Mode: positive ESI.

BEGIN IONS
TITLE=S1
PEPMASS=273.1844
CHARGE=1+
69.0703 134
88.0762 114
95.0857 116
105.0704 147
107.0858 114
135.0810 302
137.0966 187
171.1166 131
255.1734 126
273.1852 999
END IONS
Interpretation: Composition C18H25O2+; not identified further. (p = 0.99). Retention 236 s.
Peak assignments: 69.0703 = C5H9+; 95.0857 = C7H11+; 105.0704 = C8H9+; 107.0858 = C8H11+; 135.0810 = C9H11O+; 137.0966 = C9H13O+; 171.1166 = C13H15+; 255.1734 = C18H23O+ (loss of H2O); 273.1852 = C18H25O2+ (precursor)

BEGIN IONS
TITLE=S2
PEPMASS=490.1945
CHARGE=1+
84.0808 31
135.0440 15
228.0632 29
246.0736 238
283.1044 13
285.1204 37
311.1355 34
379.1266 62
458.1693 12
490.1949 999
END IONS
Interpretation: Unassigned. Retention 239 s.

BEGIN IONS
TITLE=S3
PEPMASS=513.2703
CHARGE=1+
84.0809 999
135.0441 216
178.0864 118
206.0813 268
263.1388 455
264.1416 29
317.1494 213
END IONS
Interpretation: Unknown. Retention 239 s.

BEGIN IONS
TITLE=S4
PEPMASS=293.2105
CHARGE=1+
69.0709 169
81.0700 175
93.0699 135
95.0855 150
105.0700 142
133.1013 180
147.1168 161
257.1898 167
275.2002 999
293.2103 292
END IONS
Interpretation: Composition C18H29O3+; not identified further. Class: Fatty Acyls. (p = 1.00). Retention 241 s.
Peak assignments: 69.0709 = C5H9+; 81.0700 = C6H9+; 93.0699 = C7H9+; 95.0855 = C7H11+; 105.0700 = C8H9+; 133.1013 = C10H13+; 147.1168 = C11H15+; 257.1898 = C18H25O+ (loss of 2 H2O); 275.2002 = C18H27O2+ (loss of H2O); 293.2103 = C18H29O3+ (precursor)

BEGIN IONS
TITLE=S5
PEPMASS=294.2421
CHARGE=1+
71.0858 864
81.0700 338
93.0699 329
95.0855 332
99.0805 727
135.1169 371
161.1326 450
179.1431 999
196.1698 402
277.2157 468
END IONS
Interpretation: Composition C18H32NO2+; not identified further. (p = 0.99). Retention 245 s.
Peak assignments: 71.0858 = C5H11+; 81.0700 = C6H9+; 93.0699 = C7H9+; 95.0855 = C7H11+; 99.0805 = C6H11O+; 135.1169 = C10H15+; 161.1326 = C12H17+; 179.1431 = C12H19O+; 196.1698 = C12H22NO+ (loss of C6H10O); 277.2157 = C18H29O2+ (loss of NH3)

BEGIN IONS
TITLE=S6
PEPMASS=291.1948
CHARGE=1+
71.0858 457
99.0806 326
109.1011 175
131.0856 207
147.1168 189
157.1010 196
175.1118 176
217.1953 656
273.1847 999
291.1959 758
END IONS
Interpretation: Composition C18H27O3+; not identified further. (p = 0.99). Retention 246 s.
Peak assignments: 71.0858 = C5H11+; 99.0806 = C6H11O+; 109.1011 = C8H13+; 131.0856 = C10H11+; 147.1168 = C11H15+; 157.1010 = C12H13+; 175.1118 = C12H15O+; 217.1953 = C16H25+ (loss of C2H2O3); 273.1847 = C18H25O2+ (loss of H2O); 291.1959 = C18H27O3+ (precursor)

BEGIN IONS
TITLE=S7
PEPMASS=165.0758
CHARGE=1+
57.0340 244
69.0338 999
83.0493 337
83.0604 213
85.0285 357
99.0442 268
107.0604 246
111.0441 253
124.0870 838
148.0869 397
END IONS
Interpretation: Likely formula C6H12O5 ([M+H]+, ion C6H13O5+). Class: Organooxygen compounds. (p = 0.91). Retention 252 s.
Peak assignments: 57.0340 = C3H5O+; 69.0338 = C4H5O+ (loss of C2H8O4); 83.0493 = C5H7O+ (loss of CH6O4); 85.0285 = C4H5O2+ (loss of C2H8O3); 99.0442 = C5H7O2+ (loss of CH6O3); 111.0441 = C6H7O2+ (loss of 3 H2O)
Structure candidates, most likely first: 0.06 1,5-anhydro-glucitol, OCC1OCC(O)C(O)C1O as [M+H]+; 0.05 2-[(1R)-1,2-dihydroxyethyl]oxolane-3,4-diol, OCC(O)C1OCC(O)C1O as [M+H]+; 0.04 Mannitol, OCC(O)C(O)C(O)C(O)CO as [M+H-H2O]+; 0.04 Arabino-2-deoxyhexose, OCC1OC(O)CC(O)C1O as [M+H]+; 0.81 other

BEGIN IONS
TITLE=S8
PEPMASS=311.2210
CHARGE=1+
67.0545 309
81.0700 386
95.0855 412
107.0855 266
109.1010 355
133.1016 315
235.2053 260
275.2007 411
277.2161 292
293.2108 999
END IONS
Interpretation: Composition C18H31O4+; not identified further. (p = 1.00). Retention 255 s.
Peak assignments: 67.0545 = C5H7+; 81.0700 = C6H9+; 95.0855 = C7H11+; 107.0855 = C8H11+; 109.1010 = C8H13+; 133.1016 = C10H13+; 235.2053 = C16H27O+ (loss of C2H4O3); 275.2007 = C18H27O2+ (loss of 2 H2O); 293.2108 = C18H29O3+ (loss of H2O)

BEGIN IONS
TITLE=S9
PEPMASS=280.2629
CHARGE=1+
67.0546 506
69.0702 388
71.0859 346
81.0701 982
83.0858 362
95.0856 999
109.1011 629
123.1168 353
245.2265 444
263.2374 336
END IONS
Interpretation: Composition C18H34NO+; not identified further. Class: Fatty Acyls. (p = 1.00). Retention 257 s.
Peak assignments: 67.0546 = C5H7+; 69.0702 = C5H9+; 71.0859 = C5H11+; 81.0701 = C6H9+; 83.0858 = C6H11+; 95.0856 = C7H11+; 109.1011 = C8H13+; 123.1168 = C9H15+; 245.2265 = C18H29+ (loss of H2O + NH3); 263.2374 = C18H31O+ (loss of NH3)

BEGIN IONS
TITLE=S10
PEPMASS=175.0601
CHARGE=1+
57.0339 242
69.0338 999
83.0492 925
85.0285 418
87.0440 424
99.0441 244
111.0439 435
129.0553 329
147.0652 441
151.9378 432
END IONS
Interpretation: Composition C7H11O5+; not identified further. (p = 1.00). Retention 263 s.
Peak assignments: 57.0339 = C3H5O+; 69.0338 = C4H5O+; 83.0492 = C5H7O+ (loss of C2H4O4); 85.0285 = C4H5O2+ (loss of C3H6O3); 87.0440 = C4H7O2+ (loss of C3H4O3); 99.0441 = C5H7O2+ (loss of C2H4O3); 111.0439 = C6H7O2+ (loss of CH2O2 + H2O); 129.0553 = C6H9O3+ (loss of CH2O2); 147.0652 = C6H11O4+ (loss of CO)

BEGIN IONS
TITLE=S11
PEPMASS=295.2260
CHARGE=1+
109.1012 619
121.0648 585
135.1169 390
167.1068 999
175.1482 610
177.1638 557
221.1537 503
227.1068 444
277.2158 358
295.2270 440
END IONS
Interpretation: Composition C18H31O3+; not identified further. (p = 0.99). Retention 266 s.
Peak assignments: 109.1012 = C8H13+; 121.0648 = C8H9O+; 135.1169 = C10H15+; 167.1068 = C10H15O2+; 175.1482 = C13H19+; 177.1638 = C13H21+; 221.1537 = C14H21O2+ (loss of C4H10O); 277.2158 = C18H29O2+ (loss of H2O); 295.2270 = C18H31O3+ (precursor)

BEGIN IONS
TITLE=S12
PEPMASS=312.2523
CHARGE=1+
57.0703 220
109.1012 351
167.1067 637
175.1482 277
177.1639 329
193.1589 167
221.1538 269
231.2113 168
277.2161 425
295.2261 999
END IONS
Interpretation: Composition C18H34NO3+; not identified further. (p = 0.95). Retention 267 s.
Peak assignments: 57.0703 = C4H9+; 109.1012 = C8H13+; 167.1067 = C10H15O2+; 177.1639 = C13H21+; 193.1589 = C13H21O+; 231.2113 = C17H27+ (loss of CH7NO3); 277.2161 = C18H29O2+ (loss of H2O + NH3); 295.2261 = C18H31O3+ (loss of NH3)

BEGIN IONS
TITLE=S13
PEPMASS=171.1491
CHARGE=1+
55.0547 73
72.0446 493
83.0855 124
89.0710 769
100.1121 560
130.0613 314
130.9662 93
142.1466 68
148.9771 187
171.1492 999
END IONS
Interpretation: Likely formula C9H18N2O ([M+H]+, ion C9H19N2O+). (p = 0.92). Retention 269 s.
Peak assignments: 55.0547 = C4H7+; 72.0446 = C3H6NO+ (loss of C6H13N); 83.0855 = C6H11+ (loss of C3H8N2O); 89.0710 = C3H9N2O+ (loss of C6H10); 100.1121 = C6H14N+ (loss of C3H5NO); 171.1492 = C9H19N2O+ (precursor)

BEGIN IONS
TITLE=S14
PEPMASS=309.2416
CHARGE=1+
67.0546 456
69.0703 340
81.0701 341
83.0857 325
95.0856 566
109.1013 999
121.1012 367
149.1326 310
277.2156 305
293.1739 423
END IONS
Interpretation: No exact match. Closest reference: FA 18:1;O methyl ester ([M+H-H2O]+ 295.2632), shifted by +13.9793 (+O -H2). 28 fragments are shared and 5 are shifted. Ion formula C19H33O3+. Most simply CH2 oxidized to a carbonyl, position undetermined. The link is tentative. Retention 271 s.
Peak assignments: 67.0546 = C5H7+; 69.0703 = C5H9+; 81.0701 = C6H9+; 83.0857 = C6H11+; 95.0856 = C7H11+; 109.1013 = C8H13+; 121.1012 = C9H13+; 149.1326 = C11H17+; 277.2156 = C18H29O2+ (loss of CH4O)

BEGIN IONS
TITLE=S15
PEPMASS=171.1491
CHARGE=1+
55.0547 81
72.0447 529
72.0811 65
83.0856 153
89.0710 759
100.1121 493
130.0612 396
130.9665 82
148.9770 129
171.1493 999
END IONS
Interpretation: Likely formula C9H18N2O ([M+H]+, ion C9H19N2O+). (p = 0.92). Retention 281 s.
Peak assignments: 55.0547 = C4H7+; 72.0447 = C3H6NO+ (loss of C6H13N); 72.0811 = C4H10N+ (loss of C5H9NO); 83.0856 = C6H11+ (loss of C3H8N2O); 89.0710 = C3H9N2O+ (loss of C6H10); 100.1121 = C6H14N+ (loss of C3H5NO); 171.1493 = C9H19N2O+ (precursor)

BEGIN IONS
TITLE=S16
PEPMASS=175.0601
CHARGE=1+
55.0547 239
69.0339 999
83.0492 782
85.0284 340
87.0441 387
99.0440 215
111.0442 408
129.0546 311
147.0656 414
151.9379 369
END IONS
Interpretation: Composition C7H11O5+; not identified further. (p = 1.00). Retention 284 s.
Peak assignments: 55.0547 = C4H7+; 69.0339 = C4H5O+; 83.0492 = C5H7O+ (loss of C2H4O4); 85.0284 = C4H5O2+ (loss of C3H6O3); 87.0441 = C4H7O2+ (loss of C3H4O3); 99.0440 = C5H7O2+ (loss of C2H4O3); 111.0442 = C6H7O2+ (loss of CH2O2 + H2O); 129.0546 = C6H9O3+ (loss of CH2O2); 147.0656 = C6H11O4+ (loss of CO)

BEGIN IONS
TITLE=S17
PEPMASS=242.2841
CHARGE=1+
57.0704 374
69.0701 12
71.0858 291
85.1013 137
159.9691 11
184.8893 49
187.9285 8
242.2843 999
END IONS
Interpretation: Composition C16H36N+; not identified further. (p = 1.00). Retention 287 s.
Peak assignments: 57.0704 = C4H9+; 71.0858 = C5H11+; 85.1013 = C6H13+; 242.2843 = C16H36N+ (precursor)

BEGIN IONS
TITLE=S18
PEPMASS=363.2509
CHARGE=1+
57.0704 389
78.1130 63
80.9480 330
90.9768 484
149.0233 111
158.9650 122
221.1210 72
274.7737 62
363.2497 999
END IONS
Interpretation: Not annotated. Retention 288 s.

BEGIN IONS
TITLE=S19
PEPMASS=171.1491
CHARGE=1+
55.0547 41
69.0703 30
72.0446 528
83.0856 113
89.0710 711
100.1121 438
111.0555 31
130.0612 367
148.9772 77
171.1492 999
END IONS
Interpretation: Likely formula C9H18N2O ([M+H]+, ion C9H19N2O+). (p = 0.93). Retention 292 s.
Peak assignments: 55.0547 = C4H7+; 69.0703 = C5H9+; 72.0446 = C3H6NO+ (loss of C6H13N); 83.0856 = C6H11+ (loss of C3H8N2O); 89.0710 = C3H9N2O+ (loss of C6H10); 100.1121 = C6H14N+ (loss of C3H5NO); 171.1492 = C9H19N2O+ (precursor)

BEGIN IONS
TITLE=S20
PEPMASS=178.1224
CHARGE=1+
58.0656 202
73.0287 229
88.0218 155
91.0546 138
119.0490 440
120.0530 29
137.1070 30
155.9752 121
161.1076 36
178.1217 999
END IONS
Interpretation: Composition C11H16NO+; not identified further. (p = 1.00). Retention 298 s.
Peak assignments: 58.0656 = C3H8N+; 91.0546 = C7H7+ (loss of C4H9NO); 119.0490 = C8H7O+ (loss of C3H9N); 178.1217 = C11H16NO+ (precursor)
Structure candidates for C11H16NO [M]+, most likely first: 0.40 trimethyl(phenacyl)azanium, C[N+](C)(C)CC(=O)c1ccccc1; 0.14 (2-formylphenyl)methyl-trimethylazanium, C[N+](C)(C)Cc1ccccc1C=O; 0.10 (3-formylphenyl)methyl-trimethylazanium, C[N+](C)(C)Cc1cccc(C=O)c1; 0.03 (4-formylphenyl)methyl-trimethylazanium, C[N+](C)(C)Cc1ccc(C=O)cc1; 0.33 other

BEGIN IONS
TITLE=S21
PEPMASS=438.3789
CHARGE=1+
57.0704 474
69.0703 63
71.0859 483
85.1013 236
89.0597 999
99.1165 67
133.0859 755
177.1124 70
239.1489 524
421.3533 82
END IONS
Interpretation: Likely formula C23H48O6 ([M+NH4]+, ion C23H52NO6+). Class: Organooxygen compounds. (p = 0.97). Retention 299 s.
Peak assignments: 57.0704 = C4H9+; 69.0703 = C5H9+; 71.0859 = C5H11+; 85.1013 = C6H13+; 99.1165 = C7H15+; 239.1489 = C10H23O6+; 421.3533 = C23H49O6+ (loss of NH3)
Structure candidates for C23H48O6 [M+NH4]+, most likely first: 0.30 2-[2-[2-[2-(2-tridecoxyethoxy)ethoxy]ethoxy]ethoxy]ethanol, CCCCCCCCCCCCCOCCOCCOCCOCCOCCO; 0.70 other

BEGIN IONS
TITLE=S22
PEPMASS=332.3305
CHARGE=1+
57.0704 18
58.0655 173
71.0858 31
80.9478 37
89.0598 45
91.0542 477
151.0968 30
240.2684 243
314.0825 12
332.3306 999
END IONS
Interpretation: [M]+ of C23H42N: Benzyl-dimethyl-tetradecylammonium, CCCCCCCCCCCCCC[N+](C)(C)Cc1ccccc1, or an isomer much like it. Class: Benzene and substituted derivatives. (p = 0.96). Retention 302 s.
Peak assignments: 58.0655 = C3H8N+; 71.0858 = C5H11+; 91.0542 = C7H7+; 240.2684 = C16H34N+ (loss of C7H8); 332.3306 = C23H42N+ (precursor)
Structure candidates for C23H42N [M]+, most likely first: 0.96 Benzyl-dimethyl-tetradecylammonium, CCCCCCCCCCCCCC[N+](C)(C)Cc1ccccc1; 0.04 other

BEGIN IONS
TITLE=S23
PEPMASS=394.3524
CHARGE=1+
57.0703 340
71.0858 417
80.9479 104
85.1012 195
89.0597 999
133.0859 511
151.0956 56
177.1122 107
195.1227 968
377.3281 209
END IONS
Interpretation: Likely formula C21H44O5 ([M+NH4]+, ion C21H48NO5+). Class: Organooxygen compounds. (p = 0.98). Retention 302 s.
Peak assignments: 57.0703 = C4H9+; 71.0858 = C5H11+; 85.1012 = C6H13+; 151.0956 = C6H15O4+; 195.1227 = C8H19O5+; 377.3281 = C21H45O5+ (loss of NH3)
Structure candidates for C21H44O5 [M+NH4]+, most likely first: 0.30 2-[2-[2-(2-tridecoxyethoxy)ethoxy]ethoxy]ethanol, CCCCCCCCCCCCCOCCOCCOCCOCCO; 0.05 2-[2-[2-[2-(11-methyldodecoxy)ethoxy]ethoxy]ethoxy]ethanol, CC(C)CCCCCCCCCCOCCOCCOCCOCCO; 0.65 other

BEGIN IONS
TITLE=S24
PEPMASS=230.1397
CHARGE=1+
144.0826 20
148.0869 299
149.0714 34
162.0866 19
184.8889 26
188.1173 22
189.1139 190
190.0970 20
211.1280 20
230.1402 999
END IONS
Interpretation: Composition C12H16N5+; not identified further. (p = 0.94). Retention 306 s.
Peak assignments: 148.0869 = C8H10N3+ (loss of C4H6N2); 188.1173 = C11H14N3+ (loss of CH2N2); 189.1139 = C10H13N4+ (loss of C2H3N); 230.1402 = C12H16N5+ (precursor)

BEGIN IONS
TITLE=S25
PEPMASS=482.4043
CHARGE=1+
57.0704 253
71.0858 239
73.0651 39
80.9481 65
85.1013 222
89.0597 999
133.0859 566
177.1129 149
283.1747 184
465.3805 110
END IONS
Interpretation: Likely formula C25H52O7 ([M+NH4]+, ion C25H56NO7+). (p = 0.99). Retention 311 s.
Peak assignments: 57.0704 = C4H9+; 71.0858 = C5H11+; 85.1013 = C6H13+; 283.1747 = C12H27O7+; 465.3805 = C25H53O7+ (loss of NH3)
Structure candidates for C25H52O7 [M+NH4]+, most likely first: 0.30 CCCCCCCCCCCCCOCCOCCOCCOCCOCCOCCO; 0.11 CC(C)CCCCCCCCCCOCCOCCOCCOCCOCCOCCO; 0.59 other

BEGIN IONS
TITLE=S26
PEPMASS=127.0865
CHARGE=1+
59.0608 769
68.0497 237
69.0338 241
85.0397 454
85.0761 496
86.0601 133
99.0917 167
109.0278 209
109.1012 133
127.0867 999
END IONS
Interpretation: Likely formula C6H10N2O ([M+H]+, ion C6H11N2O+). (p = 0.91). Retention 311 s.
Peak assignments: 59.0608 = C2H7N2+ (loss of C4H4O); 68.0497 = C4H6N+ (loss of C2H5NO); 69.0338 = C4H5O+ (loss of C2H6N2); 85.0397 = C3H5N2O+ (loss of C3H6); 85.0761 = C4H9N2+ (loss of C2H2O); 86.0601 = C4H8NO+ (loss of C2H3N); 99.0917 = C5H11N2+ (loss of CO); 127.0867 = C6H11N2O+ (precursor)
Structure candidates for C6H10N2O [M+H]+, most likely first: 0.51 2,4-dimethyl-4,5-dihydro-1H-pyrimidin-6-one, CC1=NC(C)CC(=O)N1; 0.12 2,5-dimethyl-4,5-dihydro-1H-pyrimidin-6-one, CC1=NCC(C)C(=O)N1; 0.05 2-methyl-1,4,5,6-tetrahydro-1,3-diazepin-7-one, CC1=NCCCC(=O)N1; 0.32 other

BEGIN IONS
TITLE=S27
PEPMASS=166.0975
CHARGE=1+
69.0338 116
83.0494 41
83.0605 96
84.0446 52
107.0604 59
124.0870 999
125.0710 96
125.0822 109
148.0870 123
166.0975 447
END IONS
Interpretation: Composition C8H12N3O+; not identified further. (p = 0.99). Retention 313 s.
Peak assignments: 69.0338 = C4H5O+ (loss of C4H7N3); 83.0494 = C5H7O+ (loss of C3H5N3); 83.0605 = C4H7N2+ (loss of C4H5NO); 84.0446 = C4H6NO+ (loss of C4H6N2); 107.0604 = C6H7N2+ (loss of C2H5NO); 124.0870 = C6H10N3+ (loss of C2H2O); 125.0710 = C6H9N2O+ (loss of C2H3N); 148.0870 = C8H10N3+ (loss of H2O); 166.0975 = C8H12N3O+ (precursor)

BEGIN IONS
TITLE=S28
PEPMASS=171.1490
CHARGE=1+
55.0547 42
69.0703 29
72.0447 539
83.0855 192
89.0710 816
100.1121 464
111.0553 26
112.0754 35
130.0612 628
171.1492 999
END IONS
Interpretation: Likely formula C9H18N2O ([M+H]+, ion C9H19N2O+). (p = 0.93). Retention 314 s.
Peak assignments: 55.0547 = C4H7+; 72.0447 = C3H6NO+ (loss of C6H13N); 83.0855 = C6H11+ (loss of C3H8N2O); 89.0710 = C3H9N2O+ (loss of C6H10); 100.1121 = C6H14N+ (loss of C3H5NO); 112.0754 = C6H10NO+ (loss of C3H9N); 171.1492 = C9H19N2O+ (precursor)

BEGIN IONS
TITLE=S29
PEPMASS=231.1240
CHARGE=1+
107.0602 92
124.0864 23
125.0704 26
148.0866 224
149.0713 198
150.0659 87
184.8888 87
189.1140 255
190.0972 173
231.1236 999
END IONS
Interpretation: Composition C12H15N4O+; not identified further. (p = 1.00). Retention 321 s.
Peak assignments: 107.0602 = C6H7N2+; 124.0864 = C6H10N3+; 125.0704 = C6H9N2O+; 148.0866 = C8H10N3+ (loss of C4H5NO); 149.0713 = C8H9N2O+ (loss of C4H6N2); 150.0659 = C7H8N3O+ (loss of C5H7N); 189.1140 = C10H13N4+ (loss of C2H2O); 190.0972 = C10H12N3O+ (loss of C2H3N); 231.1236 = C12H15N4O+ (precursor)

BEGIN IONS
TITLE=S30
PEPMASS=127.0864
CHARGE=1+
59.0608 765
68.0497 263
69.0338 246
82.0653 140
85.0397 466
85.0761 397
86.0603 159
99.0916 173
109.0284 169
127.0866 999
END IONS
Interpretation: Likely formula C6H10N2O ([M+H]+, ion C6H11N2O+). (p = 0.90). Retention 324 s.
Peak assignments: 59.0608 = C2H7N2+ (loss of C4H4O); 68.0497 = C4H6N+ (loss of C2H5NO); 69.0338 = C4H5O+ (loss of C2H6N2); 82.0653 = C5H8N+ (loss of CH3NO); 85.0397 = C3H5N2O+ (loss of C3H6); 85.0761 = C4H9N2+ (loss of C2H2O); 86.0603 = C4H8NO+ (loss of C2H3N); 99.0916 = C5H11N2+ (loss of CO); 127.0866 = C6H11N2O+ (precursor)
Structure candidates for C6H10N2O [M+H]+, most likely first: 0.27 2,4-dimethyl-4,5-dihydro-1H-pyrimidin-6-one, CC1=NC(C)CC(=O)N1; 0.06 2-methyl-1,4,5,6-tetrahydro-1,3-diazepin-7-one, CC1=NCCCC(=O)N1; 0.67 other

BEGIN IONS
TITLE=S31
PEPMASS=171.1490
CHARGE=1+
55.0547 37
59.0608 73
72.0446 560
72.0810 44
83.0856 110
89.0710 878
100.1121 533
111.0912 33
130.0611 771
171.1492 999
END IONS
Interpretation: Likely formula C9H18N2O ([M+H]+, ion C9H19N2O+). (p = 0.93). Retention 325 s.
Peak assignments: 55.0547 = C4H7+; 59.0608 = C2H7N2+; 72.0446 = C3H6NO+ (loss of C6H13N); 72.0810 = C4H10N+ (loss of C5H9NO); 83.0856 = C6H11+ (loss of C3H8N2O); 89.0710 = C3H9N2O+ (loss of C6H10); 100.1121 = C6H14N+ (loss of C3H5NO); 171.1492 = C9H19N2O+ (precursor)

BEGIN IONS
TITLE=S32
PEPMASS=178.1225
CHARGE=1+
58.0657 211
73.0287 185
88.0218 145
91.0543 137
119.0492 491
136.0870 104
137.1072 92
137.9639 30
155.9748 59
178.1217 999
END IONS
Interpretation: Composition C11H16NO+; not identified further. (p = 1.00). Retention 327 s.
Peak assignments: 58.0657 = C3H8N+; 91.0543 = C7H7+ (loss of C4H9NO); 119.0492 = C8H7O+ (loss of C3H9N); 178.1217 = C11H16NO+ (precursor)
Structure candidates for C11H16NO [M]+, most likely first: 0.40 trimethyl(phenacyl)azanium, C[N+](C)(C)CC(=O)c1ccccc1; 0.14 (2-formylphenyl)methyl-trimethylazanium, C[N+](C)(C)Cc1ccccc1C=O; 0.10 (3-formylphenyl)methyl-trimethylazanium, C[N+](C)(C)Cc1cccc(C=O)c1; 0.03 (4-formylphenyl)methyl-trimethylazanium, C[N+](C)(C)Cc1ccc(C=O)cc1; 0.33 other

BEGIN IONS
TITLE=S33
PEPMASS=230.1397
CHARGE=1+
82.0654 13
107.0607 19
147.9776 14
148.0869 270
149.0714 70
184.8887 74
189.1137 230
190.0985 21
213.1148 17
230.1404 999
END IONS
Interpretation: Composition C12H16N5+; not identified further. (p = 0.94). Retention 329 s.
Peak assignments: 82.0654 = C5H8N+; 107.0607 = C6H7N2+; 148.0869 = C8H10N3+ (loss of C4H6N2); 189.1137 = C10H13N4+ (loss of C2H3N); 213.1148 = C12H13N4+ (loss of NH3); 230.1404 = C12H16N5+ (precursor)

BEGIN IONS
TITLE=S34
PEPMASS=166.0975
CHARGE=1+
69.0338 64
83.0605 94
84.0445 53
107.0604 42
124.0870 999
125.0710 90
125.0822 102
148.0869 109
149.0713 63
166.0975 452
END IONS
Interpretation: Composition C8H12N3O+; not identified further. (p = 0.99). Retention 335 s.
Peak assignments: 69.0338 = C4H5O+ (loss of C4H7N3); 83.0605 = C4H7N2+ (loss of C4H5NO); 84.0445 = C4H6NO+ (loss of C4H6N2); 107.0604 = C6H7N2+ (loss of C2H5NO); 124.0870 = C6H10N3+ (loss of C2H2O); 125.0710 = C6H9N2O+ (loss of C2H3N); 148.0869 = C8H10N3+ (loss of H2O); 149.0713 = C8H9N2O+ (loss of NH3); 166.0975 = C8H12N3O+ (precursor)

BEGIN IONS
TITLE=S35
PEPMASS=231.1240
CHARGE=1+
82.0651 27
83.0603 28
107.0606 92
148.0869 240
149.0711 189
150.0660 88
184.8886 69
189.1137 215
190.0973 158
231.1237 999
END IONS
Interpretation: Composition C12H15N4O+; not identified further. (p = 1.00). Retention 335 s.
Peak assignments: 82.0651 = C5H8N+; 83.0603 = C4H7N2+; 107.0606 = C6H7N2+; 148.0869 = C8H10N3+ (loss of C4H5NO); 149.0711 = C8H9N2O+ (loss of C4H6N2); 150.0660 = C7H8N3O+ (loss of C5H7N); 189.1137 = C10H13N4+ (loss of C2H2O); 190.0973 = C10H12N3O+ (loss of C2H3N); 231.1237 = C12H15N4O+ (precursor)

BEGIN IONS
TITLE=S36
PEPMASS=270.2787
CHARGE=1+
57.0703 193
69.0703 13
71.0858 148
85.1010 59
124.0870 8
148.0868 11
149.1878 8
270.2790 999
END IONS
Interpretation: Composition C17H36NO+; not identified further. (p = 1.00). Retention 338 s.
Peak assignments: 57.0703 = C4H9+; 69.0703 = C5H9+; 71.0858 = C5H11+; 85.1010 = C6H13+; 270.2790 = C17H36NO+ (precursor)

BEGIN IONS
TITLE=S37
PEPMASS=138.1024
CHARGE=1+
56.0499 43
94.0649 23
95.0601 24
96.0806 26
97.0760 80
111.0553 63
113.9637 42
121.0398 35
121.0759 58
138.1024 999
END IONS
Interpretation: Composition C7H12N3+; not identified further. (p = 1.00). Retention 339 s.
Peak assignments: 56.0499 = C3H6N+ (loss of C4H6N2); 94.0649 = C6H8N+ (loss of CH4N2); 95.0601 = C5H7N2+ (loss of C2H5N); 96.0806 = C6H10N+ (loss of CH2N2); 97.0760 = C5H9N2+ (loss of C2H3N); 121.0759 = C7H9N2+ (loss of NH3); 138.1024 = C7H12N3+ (precursor)

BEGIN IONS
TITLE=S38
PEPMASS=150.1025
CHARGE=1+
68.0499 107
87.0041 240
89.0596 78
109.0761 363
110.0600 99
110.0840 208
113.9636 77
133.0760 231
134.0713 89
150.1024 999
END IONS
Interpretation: Composition C8H12N3+; not identified further. (p = 0.98). Retention 341 s.
Peak assignments: 68.0499 = C4H6N+ (loss of C4H6N2); 109.0761 = C6H9N2+ (loss of C2H3N); 133.0760 = C8H9N2+ (loss of NH3); 134.0713 = C7H8N3+ (loss of CH4); 150.1024 = C8H12N3+ (precursor)

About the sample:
Source given for the study: environmental samples
Mass spectrometer: Q Exactive
Preparation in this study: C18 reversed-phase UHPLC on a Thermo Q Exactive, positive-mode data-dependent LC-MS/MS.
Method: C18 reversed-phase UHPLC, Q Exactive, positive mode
Study: EMP 500 Metabolomics
